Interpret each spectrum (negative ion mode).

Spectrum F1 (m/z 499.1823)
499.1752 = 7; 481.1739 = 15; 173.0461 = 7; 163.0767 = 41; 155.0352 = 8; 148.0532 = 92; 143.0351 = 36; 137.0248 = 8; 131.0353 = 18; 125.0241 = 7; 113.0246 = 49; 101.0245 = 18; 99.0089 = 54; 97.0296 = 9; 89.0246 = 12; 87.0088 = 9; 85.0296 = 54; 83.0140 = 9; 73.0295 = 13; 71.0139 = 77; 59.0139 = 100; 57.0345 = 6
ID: Likely formula C23H32O12 ([M-H]-, ion C23H31O12-). Estimated probability 0.97. CE 27.5.
Annotated peaks: 57.0345: C3H5O- | 59.0139: C2H3O2- | 71.0139: C3H3O2- | 73.0295: C3H5O2- | 83.0140: C4H3O2- | 85.0296: C4H5O2- | 87.0088: C3H3O3- | 89.0246: C3H5O3- | 97.0296: C5H5O2- | 99.0089: C4H3O3- | 101.0245: C4H5O3- | 113.0246: C5H5O3- | 125.0241: C6H5O3- | 131.0353: C5H7O4- | 137.0248: C7H5O3- | 143.0351: C6H7O4- | 148.0532: C9H8O2-• | 155.0352: C7H7O4- | 163.0767: C10H11O2- | 173.0461: C7H9O5-

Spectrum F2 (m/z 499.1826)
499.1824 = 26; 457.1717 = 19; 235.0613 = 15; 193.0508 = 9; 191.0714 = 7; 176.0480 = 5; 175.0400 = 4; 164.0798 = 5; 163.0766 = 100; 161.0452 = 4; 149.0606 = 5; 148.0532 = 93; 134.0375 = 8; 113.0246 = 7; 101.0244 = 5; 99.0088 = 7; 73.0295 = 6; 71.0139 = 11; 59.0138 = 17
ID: Likely formula C23H32O12 ([M-H]-, ion C23H31O12-). Estimated probability 0.98. CE 27.5.
Annotated peaks: 59.0138: C2H3O2- | 71.0139: C3H3O2- | 73.0295: C3H5O2- | 99.0088: C4H3O3- | 101.0244: C4H5O3- | 113.0246: C5H5O3- | 148.0532: C9H8O2-• | 149.0606: C9H9O2- | 163.0766: C10H11O2- | 191.0714: C11H11O3- | 193.0508: C10H9O4- | 235.0613: C12H11O5- | 457.1717: C21H29O11- | 499.1824: precursor

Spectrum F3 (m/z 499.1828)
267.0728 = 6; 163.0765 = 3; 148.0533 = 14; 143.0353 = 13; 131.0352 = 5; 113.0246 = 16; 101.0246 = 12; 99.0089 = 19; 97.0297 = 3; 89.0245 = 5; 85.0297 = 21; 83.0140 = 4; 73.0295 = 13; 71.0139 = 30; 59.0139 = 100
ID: Level 3: related to the [M-H]- ion of Lusitanicoside, C=CCc1ccc(OC2OC(COC3OC(C)C(O)C(O)C3O)C(O)C(O)C2O)cc1, with +C2H2O2 (+58.0055 Da). Ion C23H31O12-, neutral C23H32O12. Treat the relationship as a lead only. CE 27.5.
Annotated peaks: 59.0139: C2H3O2- | 71.0139: C3H3O2- | 73.0295: C3H5O2- | 83.0140: C4H3O2- | 85.0297: C4H5O2- | 89.0245: C3H5O3- | 97.0297: C5H5O2- | 99.0089: C4H3O3- | 101.0246: C4H5O3- | 113.0246: C5H5O3- | 131.0352: C5H7O4- | 143.0353: C6H7O4-

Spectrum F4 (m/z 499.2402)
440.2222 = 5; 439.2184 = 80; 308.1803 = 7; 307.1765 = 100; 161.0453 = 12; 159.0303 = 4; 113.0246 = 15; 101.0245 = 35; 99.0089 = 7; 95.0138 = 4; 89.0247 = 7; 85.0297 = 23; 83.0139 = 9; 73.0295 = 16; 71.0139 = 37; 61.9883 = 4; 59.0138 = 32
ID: Likely formula C19H36O11 ([M+CH3COO]-, ion C21H39O13-). Estimated probability 0.92. CE 27.5.
Annotated peaks: 59.0138: C2H3O2- | 71.0139: C3H3O2- | 73.0295: C3H5O2- | 83.0139: C4H3O2- | 85.0297: C4H5O2- | 89.0247: C3H5O3- | 95.0138: C5H3O2- | 99.0089: C4H3O3- | 101.0245: C4H5O3- | 113.0246: C5H5O3- | 161.0453: C6H9O5- | 307.1765: C14H27O7- | 439.2184: C19H35O11-

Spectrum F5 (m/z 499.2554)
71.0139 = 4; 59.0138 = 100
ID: Best formula C25H40O10 as [M-H]-; not identified further. CE 27.5.
Annotated peaks: 59.0138: C2H3O2-

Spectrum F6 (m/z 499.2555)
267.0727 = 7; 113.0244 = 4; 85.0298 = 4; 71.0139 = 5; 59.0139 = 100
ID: C25H39O10- fits the precursor and fragments; [M-H]- of C25H40O10. Structure not assigned. CE 27.5.
Annotated peaks: 59.0139: C2H3O2- | 71.0139: C3H3O2- | 267.0727: C9H15O9-

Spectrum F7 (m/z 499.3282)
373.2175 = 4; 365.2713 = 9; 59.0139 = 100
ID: Tentative composition C27H47O8-. Estimated probability 0.66. CE 27.5.
Annotated peaks: 59.0139: C2H3O2- | 365.2713: C22H37O4-

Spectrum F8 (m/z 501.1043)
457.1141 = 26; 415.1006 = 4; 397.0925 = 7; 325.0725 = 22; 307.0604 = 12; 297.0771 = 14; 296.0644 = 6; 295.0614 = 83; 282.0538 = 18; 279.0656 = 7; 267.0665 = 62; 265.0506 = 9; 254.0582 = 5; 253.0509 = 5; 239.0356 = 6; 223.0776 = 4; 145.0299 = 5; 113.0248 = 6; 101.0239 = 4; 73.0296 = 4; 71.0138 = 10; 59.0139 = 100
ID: Likely formula C24H22O12 ([M-H]-, ion C24H21O12-). Estimated probability 0.98. CE 27.5.
Annotated peaks: 59.0139: C2H3O2- | 71.0138: C3H3O2- | 101.0239: C4H5O3- | 113.0248: C5H5O3- | 145.0299: C9H5O2- | 223.0776: C15H11O2- | 253.0509: C15H9O4- | 265.0506: C16H9O4- | 267.0665: C16H11O4- | 282.0538: C16H10O5-• | 295.0614: C17H11O5- | 297.0771: C17H13O5- | 325.0725: C18H13O6- | 397.0925: C21H17O8- | 457.1141: C23H21O10-

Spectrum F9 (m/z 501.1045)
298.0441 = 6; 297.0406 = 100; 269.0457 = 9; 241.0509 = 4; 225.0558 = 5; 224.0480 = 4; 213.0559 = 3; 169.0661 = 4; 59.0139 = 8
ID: Likely formula C24H22O12 ([M-H]-, ion C24H21O12-). Estimated probability 0.99. CE 27.5.
Annotated peaks: 59.0139: C2H3O2- | 225.0558: C14H9O3- | 269.0457: C15H9O5- | 297.0406: C16H9O6-

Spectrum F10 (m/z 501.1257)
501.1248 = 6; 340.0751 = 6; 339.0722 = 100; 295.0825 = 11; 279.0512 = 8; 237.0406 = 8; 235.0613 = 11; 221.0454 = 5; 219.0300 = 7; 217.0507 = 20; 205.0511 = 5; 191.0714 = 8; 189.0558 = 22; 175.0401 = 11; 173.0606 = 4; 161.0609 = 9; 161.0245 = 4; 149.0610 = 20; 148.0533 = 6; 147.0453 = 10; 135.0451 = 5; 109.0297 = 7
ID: Likely formula C21H26O14 ([M-H]-, ion C21H25O14-). Estimated probability 1.00. CE 27.5.
Annotated peaks: 109.0297: C6H5O2- | 135.0451: C8H7O2- | 147.0453: C9H7O2- | 149.0610: C9H9O2- | 161.0609: C10H9O2- | 175.0401: C10H7O3- | 189.0558: C11H9O3- | 191.0714: C11H11O3- | 205.0511: C11H9O4- | 217.0507: C12H9O4- | 219.0300: C11H7O5- | 221.0454: C11H9O5- | 235.0613: C12H11O5- | 237.0406: C11H9O6- | 279.0512: C13H11O7- | 295.0825: C14H15O7- | 339.0722: C15H15O9- | 501.1248: precursor

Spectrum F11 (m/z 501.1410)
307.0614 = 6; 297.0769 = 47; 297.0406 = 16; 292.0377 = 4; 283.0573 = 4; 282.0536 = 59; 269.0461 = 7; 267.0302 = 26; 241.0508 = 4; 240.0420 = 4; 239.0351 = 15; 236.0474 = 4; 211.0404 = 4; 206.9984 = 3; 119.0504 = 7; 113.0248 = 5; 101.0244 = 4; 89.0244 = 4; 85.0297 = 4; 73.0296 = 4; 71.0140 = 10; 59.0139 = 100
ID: Likely formula C25H26O11 ([M-H]-, ion C25H25O11-). Estimated probability 0.88. CE 27.5.
Annotated peaks: 59.0139: C2H3O2- | 71.0140: C3H3O2- | 101.0244: C4H5O3- | 113.0248: C5H5O3- | 119.0504: C8H7O- | 211.0404: C13H7O3- | 269.0461: C15H9O5- | 282.0536: C16H10O5-• | 297.0406: C16H9O6- | 297.0769: C17H13O5- | 307.0614: C18H11O5-

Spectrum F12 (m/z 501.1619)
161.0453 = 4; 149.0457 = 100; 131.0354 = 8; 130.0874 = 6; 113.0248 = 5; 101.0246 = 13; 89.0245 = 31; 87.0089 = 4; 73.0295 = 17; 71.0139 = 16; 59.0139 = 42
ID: Composition C22H29O13-; not identified further. Estimated probability 0.99. CE 27.5.
Annotated peaks: 59.0139: C2H3O2- | 71.0139: C3H3O2- | 73.0295: C3H5O2- | 87.0089: C3H3O3- | 89.0245: C3H5O3- | 101.0246: C4H5O3- | 113.0248: C5H5O3- | 131.0354: C5H7O4- | 149.0457: C5H9O5-

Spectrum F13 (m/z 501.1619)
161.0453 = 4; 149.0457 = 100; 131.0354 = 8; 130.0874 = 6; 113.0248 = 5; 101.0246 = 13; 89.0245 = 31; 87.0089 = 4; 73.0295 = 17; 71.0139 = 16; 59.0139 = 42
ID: Composition C22H29O13-; not identified further. Estimated probability 0.99. CE 27.5.
Annotated peaks: 59.0139: C2H3O2- | 71.0139: C3H3O2- | 73.0295: C3H5O2- | 87.0089: C3H3O3- | 89.0245: C3H5O3- | 101.0246: C4H5O3- | 113.0248: C5H5O3- | 131.0354: C5H7O4- | 149.0457: C5H9O5-

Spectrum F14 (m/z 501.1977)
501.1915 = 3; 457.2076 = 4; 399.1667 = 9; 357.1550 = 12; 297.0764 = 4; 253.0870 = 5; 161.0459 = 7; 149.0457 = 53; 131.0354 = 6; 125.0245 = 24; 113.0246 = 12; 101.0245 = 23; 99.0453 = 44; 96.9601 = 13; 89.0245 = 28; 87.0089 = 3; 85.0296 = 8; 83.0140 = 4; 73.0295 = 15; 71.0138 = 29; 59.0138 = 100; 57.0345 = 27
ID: Likely formula C23H34O12 ([M-H]-, ion C23H33O12-). Estimated probability 0.97. CE 27.5.
Annotated peaks: 57.0345: C3H5O- | 59.0138: C2H3O2- | 71.0138: C3H3O2- | 73.0295: C3H5O2- | 85.0296: C4H5O2- | 89.0245: C3H5O3- | 99.0453: C5H7O2- | 101.0245: C4H5O3- | 113.0246: C5H5O3- | 125.0245: C6H5O3- | 131.0354: C5H7O4- | 149.0457: C5H9O5- | 161.0459: C6H9O5- | 253.0870: C16H13O3- | 357.1550: C17H25O8- | 399.1667: C19H27O9-

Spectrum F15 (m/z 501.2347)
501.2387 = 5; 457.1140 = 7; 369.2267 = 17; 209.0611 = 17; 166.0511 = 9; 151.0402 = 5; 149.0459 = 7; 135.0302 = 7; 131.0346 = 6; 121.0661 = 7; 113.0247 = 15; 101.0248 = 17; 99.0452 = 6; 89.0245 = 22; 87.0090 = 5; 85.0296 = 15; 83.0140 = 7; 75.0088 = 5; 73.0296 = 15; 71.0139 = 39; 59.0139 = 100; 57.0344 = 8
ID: Likely formula C24H38O11 ([M-H]-, ion C24H37O11-). Estimated probability 0.92. CE 27.5.
Annotated peaks: 57.0344: C3H5O- | 59.0139: C2H3O2- | 71.0139: C3H3O2- | 73.0296: C3H5O2- | 75.0088: C2H3O3- | 83.0140: C4H3O2- | 85.0296: C4H5O2- | 87.0090: C3H3O3- | 89.0245: C3H5O3- | 99.0452: C5H7O2- | 101.0248: C4H5O3- | 113.0247: C5H5O3- | 121.0661: C8H9O- | 131.0346: C5H7O4- | 135.0302: C4H7O5- | 149.0459: C5H9O5- | 151.0402: C8H7O3- | 209.0611: C14H9O2- | 501.2387: precursor

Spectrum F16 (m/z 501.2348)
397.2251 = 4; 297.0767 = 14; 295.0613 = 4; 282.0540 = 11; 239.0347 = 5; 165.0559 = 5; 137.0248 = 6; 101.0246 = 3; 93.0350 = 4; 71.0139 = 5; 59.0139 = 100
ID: Likely formula C24H38O11 ([M-H]-, ion C24H37O11-). Estimated probability 0.72. CE 27.5.
Annotated peaks: 59.0139: C2H3O2- | 71.0139: C3H3O2- | 93.0350: C6H5O- | 137.0248: C7H5O3- | 165.0559: C9H9O3-

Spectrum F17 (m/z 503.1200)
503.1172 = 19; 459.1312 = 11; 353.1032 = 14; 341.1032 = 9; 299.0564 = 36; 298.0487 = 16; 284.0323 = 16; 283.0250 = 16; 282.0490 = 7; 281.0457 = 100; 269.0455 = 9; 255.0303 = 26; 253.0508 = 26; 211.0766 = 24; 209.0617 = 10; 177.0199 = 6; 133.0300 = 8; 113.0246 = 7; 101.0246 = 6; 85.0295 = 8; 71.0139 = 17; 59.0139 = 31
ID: Likely formula C24H24O12 ([M-H]-, ion C24H23O12-). Estimated probability 0.95. CE 27.5.
Annotated peaks: 59.0139: C2H3O2- | 71.0139: C3H3O2- | 85.0295: C4H5O2- | 101.0246: C4H5O3- | 113.0246: C5H5O3- | 133.0300: C8H5O2- | 177.0199: C9H5O4- | 209.0617: C14H9O2- | 211.0766: C14H11O2- | 253.0508: C15H9O4- | 269.0455: C15H9O5- | 281.0457: C16H9O5- | 284.0323: C15H8O6-• | 298.0487: C16H10O6-• | 299.0564: C16H11O6- | 341.1032: C19H17O6- | 353.1032: C20H17O6- | 459.1312: C23H23O10- | 503.1172: precursor

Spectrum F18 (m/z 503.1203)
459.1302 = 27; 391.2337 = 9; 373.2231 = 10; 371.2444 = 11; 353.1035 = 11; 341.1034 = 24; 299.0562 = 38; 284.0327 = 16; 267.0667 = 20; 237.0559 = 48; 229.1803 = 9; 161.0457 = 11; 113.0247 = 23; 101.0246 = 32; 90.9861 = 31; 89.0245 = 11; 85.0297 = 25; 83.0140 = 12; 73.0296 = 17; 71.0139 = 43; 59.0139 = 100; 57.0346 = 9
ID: Tentative composition C24H23O12-. Estimated probability 0.82. CE 27.5.
Annotated peaks: 57.0346: C3H5O- | 59.0139: C2H3O2- | 71.0139: C3H3O2- | 73.0296: C3H5O2- | 83.0140: C4H3O2- | 85.0297: C4H5O2- | 89.0245: C3H5O3- | 101.0246: C4H5O3- | 113.0247: C5H5O3- | 161.0457: C6H9O5- | 237.0559: C15H9O3- | 267.0667: C16H11O4- | 284.0327: C15H8O6-• | 299.0562: C16H11O6- | 341.1034: C19H17O6- | 353.1035: C20H17O6- | 459.1302: C23H23O10-

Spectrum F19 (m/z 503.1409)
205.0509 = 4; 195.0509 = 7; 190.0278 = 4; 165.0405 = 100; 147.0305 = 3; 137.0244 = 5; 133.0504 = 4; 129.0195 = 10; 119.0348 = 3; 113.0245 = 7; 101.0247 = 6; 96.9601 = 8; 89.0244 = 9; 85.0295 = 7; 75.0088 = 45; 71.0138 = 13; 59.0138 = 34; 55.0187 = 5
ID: Composition C21H27O14-; not identified further. Estimated probability 0.98. CE 27.5.
Annotated peaks: 55.0187: C3H3O- | 59.0138: C2H3O2- | 71.0138: C3H3O2- | 75.0088: C2H3O3- | 85.0295: C4H5O2- | 89.0244: C3H5O3- | 101.0247: C4H5O3- | 113.0245: C5H5O3- | 129.0195: C5H5O4- | 133.0504: C5H9O4- | 137.0244: C7H5O3- | 165.0405: C5H9O6- | 195.0509: C6H11O7- | 205.0509: C11H9O4-

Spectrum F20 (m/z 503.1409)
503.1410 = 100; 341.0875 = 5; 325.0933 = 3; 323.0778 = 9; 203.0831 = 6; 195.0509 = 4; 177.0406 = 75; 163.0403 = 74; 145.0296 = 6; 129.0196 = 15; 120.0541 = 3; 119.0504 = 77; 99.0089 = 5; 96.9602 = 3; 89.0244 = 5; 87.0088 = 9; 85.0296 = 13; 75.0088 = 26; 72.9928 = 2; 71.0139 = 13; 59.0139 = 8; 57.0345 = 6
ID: Likely formula C21H28O14 ([M-H]-, ion C21H27O14-). Class: Organooxygen compounds. Estimated probability 1.00. CE 27.5.
Chance of each structure for C21H28O14 [M-H]-: O=C(C=Cc1ccc(OC2OC(CO)C(O)C(O)C2O)cc1)OCC(O)C(O)C(O)C(O)C(=O)O (in silico) 0.11 | not listed 0.89
Annotated peaks: 57.0345: C3H5O- | 59.0139: C2H3O2- | 71.0139: C3H3O2- | 75.0088: C2H3O3- | 85.0296: C4H5O2- | 87.0088: C3H3O3- | 89.0244: C3H5O3- | 99.0089: C4H3O3- | 119.0504: C8H7O- | 129.0196: C5H5O4- | 145.0296: C9H5O2- | 163.0403: C9H7O3- | 177.0406: C6H9O6- | 195.0509: C6H11O7- | 323.0778: C15H15O8- | 325.0933: C15H17O8- | 341.0875: C15H17O9- | 503.1410: precursor

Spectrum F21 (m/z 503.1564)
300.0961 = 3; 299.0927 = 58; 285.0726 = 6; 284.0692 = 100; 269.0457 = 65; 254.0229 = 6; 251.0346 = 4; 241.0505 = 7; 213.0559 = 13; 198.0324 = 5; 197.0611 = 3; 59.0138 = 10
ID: Likely formula C25H28O11 ([M-H]-, ion C25H27O11-). Estimated probability 0.93. CE 27.5.
Chance of each structure for C25H28O11 [M-H]-: COc1ccc2c(c1OC)OC1c3ccc(OC4OC(COC(C)=O)C(O)C(O)C4O)cc3OCC21 0.18 | not listed 0.82
Annotated peaks: 59.0138: C2H3O2- | 213.0559: C13H9O3- | 241.0505: C14H9O4- | 269.0457: C15H9O5- | 284.0692: C16H12O5-• | 299.0927: C17H15O5-

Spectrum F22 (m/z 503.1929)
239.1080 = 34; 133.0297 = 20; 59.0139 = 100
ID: Tentative composition C26H31O10-. Estimated probability 0.87. CE 27.5.
Annotated peaks: 59.0139: C2H3O2- | 133.0297: C8H5O2- | 239.1080: C16H15O2-

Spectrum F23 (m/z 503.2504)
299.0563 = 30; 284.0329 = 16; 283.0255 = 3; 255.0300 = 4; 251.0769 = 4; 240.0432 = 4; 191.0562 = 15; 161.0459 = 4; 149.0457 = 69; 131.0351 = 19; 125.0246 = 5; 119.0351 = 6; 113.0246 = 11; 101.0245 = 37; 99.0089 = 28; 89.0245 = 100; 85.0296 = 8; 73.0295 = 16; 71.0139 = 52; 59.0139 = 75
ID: Likely formula C24H40O11 ([M-H]-, ion C24H39O11-). Estimated probability 0.95. CE 27.5.
Annotated peaks: 59.0139: C2H3O2- | 71.0139: C3H3O2- | 73.0295: C3H5O2- | 85.0296: C4H5O2- | 89.0245: C3H5O3- | 99.0089: C4H3O3- | 101.0245: C4H5O3- | 113.0246: C5H5O3- | 119.0351: C4H7O4- | 125.0246: C6H5O3- | 131.0351: C5H7O4- | 149.0457: C5H9O5- | 161.0459: C6H9O5- | 191.0562: C7H11O6- | 251.0769: C9H15O8-

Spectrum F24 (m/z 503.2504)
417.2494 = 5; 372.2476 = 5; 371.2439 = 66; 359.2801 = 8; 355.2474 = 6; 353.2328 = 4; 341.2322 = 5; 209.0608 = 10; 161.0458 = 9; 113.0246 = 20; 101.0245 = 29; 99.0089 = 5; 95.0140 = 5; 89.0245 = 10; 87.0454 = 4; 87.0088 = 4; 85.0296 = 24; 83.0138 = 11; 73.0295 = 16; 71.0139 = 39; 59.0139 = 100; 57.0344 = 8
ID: Composition C24H39O11-; not identified further. Estimated probability 0.99. CE 27.5.
Annotated peaks: 57.0344: C3H5O- | 59.0139: C2H3O2- | 71.0139: C3H3O2- | 73.0295: C3H5O2- | 83.0138: C4H3O2- | 85.0296: C4H5O2- | 87.0088: C3H3O3- | 87.0454: C4H7O2- | 89.0245: C3H5O3- | 95.0140: C5H3O2- | 99.0089: C4H3O3- | 101.0245: C4H5O3- | 113.0246: C5H5O3- | 161.0458: C6H9O5- | 209.0608: C14H9O2- | 371.2439: C20H35O6- | 417.2494: C21H37O8-

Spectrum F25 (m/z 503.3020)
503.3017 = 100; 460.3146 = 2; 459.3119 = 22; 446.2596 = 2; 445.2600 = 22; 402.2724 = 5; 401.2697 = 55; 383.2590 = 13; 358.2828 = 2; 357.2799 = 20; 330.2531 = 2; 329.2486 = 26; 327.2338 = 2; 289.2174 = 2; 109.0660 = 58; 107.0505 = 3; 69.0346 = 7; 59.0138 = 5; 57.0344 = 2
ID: Likely formula C29H44O7 ([M-H]-, ion C29H43O7-). Estimated probability 0.96. CE 27.5.
Annotated peaks: 57.0344: C3H5O- | 59.0138: C2H3O2- | 69.0346: C4H5O- | 107.0505: C7H7O- | 109.0660: C7H9O- | 289.2174: C19H29O2- | 329.2486: C22H33O2- | 357.2799: C24H37O2- | 383.2590: C25H35O3- | 401.2697: C25H37O4- | 445.2600: C26H37O6- | 459.3119: C28H43O5- | 503.3017: precursor

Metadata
Species named by the depositors: Amorpha fruticosa
MS platform: Q Exactive
Data set: Reference metabolome of Amorpha fruticosa, several tissues, redundant spectra removed
